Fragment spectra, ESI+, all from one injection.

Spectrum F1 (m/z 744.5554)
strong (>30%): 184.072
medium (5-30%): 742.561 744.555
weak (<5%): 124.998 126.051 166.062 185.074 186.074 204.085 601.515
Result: The ion is C41H79NO8P+. Likely class: Glycerophospholipids. (p = 1.00). RT = 10.3 min.
Peaks: 184.072 = C5H15NO4P+; 744.555 = C41H79NO8P+ precursor

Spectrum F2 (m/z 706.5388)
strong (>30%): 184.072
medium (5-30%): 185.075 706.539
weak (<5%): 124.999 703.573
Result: Level 3: PC 30:0 | C38H76NO8P | [M+H]+. RT = 10.3 min.
Peaks: 124.999 = C2H6O4P+; 184.072 = C5H15NO4P+; 706.539 = C38H77NO8P+ precursor

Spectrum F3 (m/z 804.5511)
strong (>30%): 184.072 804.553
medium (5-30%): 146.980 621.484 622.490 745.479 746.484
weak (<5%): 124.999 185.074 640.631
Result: The ion is C44H80NNaO8P+. Likely class: Glycerophospholipids. (p = 0.98). RT = 10.3 min.
Peaks: 745.479 = C41H71NaO8P+ (C3H9N lost); 804.553 = C44H80NNaO8P+ precursor

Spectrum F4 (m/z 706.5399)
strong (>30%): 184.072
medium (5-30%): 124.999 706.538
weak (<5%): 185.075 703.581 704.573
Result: Level 3: PC 30:0 | C38H76NO8P | [M+H]+. RT = 10.3 min.
Peaks: 124.999 = C2H6O4P+; 184.072 = C5H15NO4P+; 706.538 = C38H77NO8P+ precursor

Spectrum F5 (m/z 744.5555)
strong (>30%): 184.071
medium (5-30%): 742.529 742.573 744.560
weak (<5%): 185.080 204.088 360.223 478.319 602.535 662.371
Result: The ion is C41H79NO8P+. Likely class: Glycerophospholipids. (p = 1.00). RT = 10.4 min.
Peaks: 184.071 = C5H15NO4P+; 185.080 = C9H13O4+; 744.560 = C41H79NO8P+ precursor

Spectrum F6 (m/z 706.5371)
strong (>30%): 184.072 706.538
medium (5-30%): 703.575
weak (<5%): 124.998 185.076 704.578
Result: PC 30:0, C38H76NO8P, [M+H]+; phosphatidylcholine by its class-specific fragments. RT = 10.4 min.
Peaks: 184.072 = C5H15NO4P+; 706.538 = C38H77NO8P+ precursor

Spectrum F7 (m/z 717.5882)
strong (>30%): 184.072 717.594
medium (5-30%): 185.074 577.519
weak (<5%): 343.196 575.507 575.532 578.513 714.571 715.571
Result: SM 35:1;O2, C40H81N2O6P, [M+H]+; sphingomyelin by its class-specific fragments. RT = 10.6 min.
Peaks: 184.072 = C5H15NO4P+; 717.594 = C40H82N2O6P+ precursor

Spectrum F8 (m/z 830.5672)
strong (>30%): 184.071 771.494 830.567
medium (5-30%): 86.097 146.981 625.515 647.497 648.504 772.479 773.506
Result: The ion is C46H82NNaO8P+. Likely class: Glycerophospholipids. (p = 0.94). RT = 10.8 min.
Peaks: 86.097 = C5H12N+; 146.981 = C2H5NaO4P+; 771.494 = C43H73NaO8P+ (C3H9N lost); 773.506 = C43H75NaO8P+ (C3H7N lost); 830.567 = C46H82NNaO8P+ precursor

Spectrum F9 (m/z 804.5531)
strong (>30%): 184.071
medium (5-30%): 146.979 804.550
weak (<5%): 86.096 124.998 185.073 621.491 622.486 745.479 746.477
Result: Lipid PC 38:7 (C46H78NO8P, [M+H]+); chains and positions are not fixed. (p = 0.94). RT = 10.9 min.
Peaks: 184.071 = C5H15NO4P+; 745.479 = C43H70O8P+ (C3H9N lost); 804.550 = C46H79NO8P+ precursor

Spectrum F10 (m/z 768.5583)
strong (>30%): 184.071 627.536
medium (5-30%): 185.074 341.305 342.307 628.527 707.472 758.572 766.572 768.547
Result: The ion is C43H79NO8P+. Likely class: Glycerophospholipids. (p = 0.93). RT = 11.1 min.
Peaks: 184.071 = C5H15NO4P+; 341.305 = C21H41O3+; 627.536 = C41H71O4+; 768.547 = C43H79NO8P+ precursor

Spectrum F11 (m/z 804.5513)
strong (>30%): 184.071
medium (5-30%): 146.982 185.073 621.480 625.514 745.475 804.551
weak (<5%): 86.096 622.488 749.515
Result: The ion is C44H80NNaO8P+. Likely class: Glycerophospholipids. (p = 0.98). RT = 11.2 min.
Peaks: 86.096 = C5H12N+; 146.982 = C2H5NaO4P+; 745.475 = C41H71NaO8P+ (C3H9N lost); 804.551 = C44H80NNaO8P+ precursor

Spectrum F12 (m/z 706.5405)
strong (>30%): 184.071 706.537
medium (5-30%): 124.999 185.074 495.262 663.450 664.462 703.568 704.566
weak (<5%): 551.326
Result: Lipid: PC 30:0 (C38H76NO8P, [M+H]+). RT = 11.2 min.
Peaks: 124.999 = C2H6O4P+; 706.537 = C38H77NO8P+ precursor

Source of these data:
Instrument: maXis
Study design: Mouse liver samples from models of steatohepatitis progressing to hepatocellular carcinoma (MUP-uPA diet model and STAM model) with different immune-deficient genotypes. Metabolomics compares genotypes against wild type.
This injection: run type: blank
Project: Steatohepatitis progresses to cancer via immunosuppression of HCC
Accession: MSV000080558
